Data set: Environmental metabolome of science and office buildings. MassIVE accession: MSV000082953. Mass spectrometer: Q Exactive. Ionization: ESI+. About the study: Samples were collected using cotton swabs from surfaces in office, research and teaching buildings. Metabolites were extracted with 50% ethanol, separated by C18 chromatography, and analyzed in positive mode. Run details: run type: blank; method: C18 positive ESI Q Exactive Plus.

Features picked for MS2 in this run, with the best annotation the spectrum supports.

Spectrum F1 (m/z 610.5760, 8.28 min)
- 255.2312; 14 C16H31O2+
- 283.2625; 100 C18H35O2+
- 284.2663; 11
- 311.2933; 17 C20H39O2+
- 610.5757; 23 C38H76NO4+ (precursor)
Result: Tentative composition C38H76NO4+.

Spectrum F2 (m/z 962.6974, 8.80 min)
- 89.0595; 22 C4H9O2+
- 133.0857; 13 C6H13O3+
- 177.1116; 4 C8H17O4+
- 311.2938; 100 C20H39O2+
- 312.2972; 10
Result: Ion C48H100NO17+, likely [M+NH4]+ of C48H96O17; structure open.
Possible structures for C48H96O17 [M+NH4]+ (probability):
- CCCCCCCCCCCCCCCCCC(=O)OCCOCCOCCOCCOCCOCCOCCOCCOCCOCCOCCOCCOCCOCCOCCO (in silico) 20%
- none of these 80%

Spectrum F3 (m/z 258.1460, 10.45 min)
- 59.0606; 8 C2H7N2+
- 60.0558; 11
- 81.0447; 5 C4H5N2+
- 81.0698; 5 C6H9+
- 95.0603; 4 C5H7N2+
- 109.0760; 5 C6H9N2+
- 110.0710; 22 C5H8N3+
- 111.0793; 10
- 111.0914; 5 C6H11N2+
- 112.0871; 9 C5H10N3+
- 122.0712; 10 C6H8N3+
- 133.0759; 5 C8H9N2+
- 134.0710; 10 C7H8N3+
- 136.0864; 18 C7H10N3+
- 148.0867; 9 C8H10N3+
- 149.0819; 12 C7H9N4+
- 150.1023; 5 C8H12N3+
- 151.0976; 11 C7H11N4+
- 158.0709; 5 C9H8N3+
- 174.1021; 5 C10H12N3+
- 175.0978; 32 C9H11N4+
- 176.0934; 13 C8H10N5+
- 177.1135; 5
- 178.1079; 4 C8H12N5+
- 190.1085; 4 C9H12N5+
- 200.0923; 5 C10H10N5+
- 212.1643; 5
- 215.1055; 4
- 216.1245; 23 C11H14N5+
- 217.1193; 100 C10H13N6+
- 218.1243; 11
- 258.1450; 51 C12H16N7+ (precursor)
Result: Ion formula C12H16N7+; adduct and structure open. This ion alone may not settle the call.

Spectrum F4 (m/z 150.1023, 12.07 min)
- 67.0291; 2 C3H3N2+
- 68.0494; 1 C4H6N+
- 69.0447; 2 C3H5N2+
- 77.9985; 1
- 83.0603; 2 C4H7N2+
- 87.0039; 9
- 105.0334; 1
- 107.0604; 1 C6H7N2+
- 108.0805; 1 C7H10N+
- 109.0221; 1
- 109.0759; 20 C6H9N2+
- 110.0199; 13
- 110.0599; 4
- 110.0712; 5 C5H8N3+
- 110.0837; 22
- 111.0791; 7
- 111.0871; 1
- 113.9635; 3
- 123.0914; 2 C7H11N2+
- 131.9741; 2
- 133.0758; 13 C8H9N2+
- 134.0707; 3 C7H8N3+
- 150.1022; 100 C8H12N3+ (precursor)
Result: Tentative composition C8H12N3+.
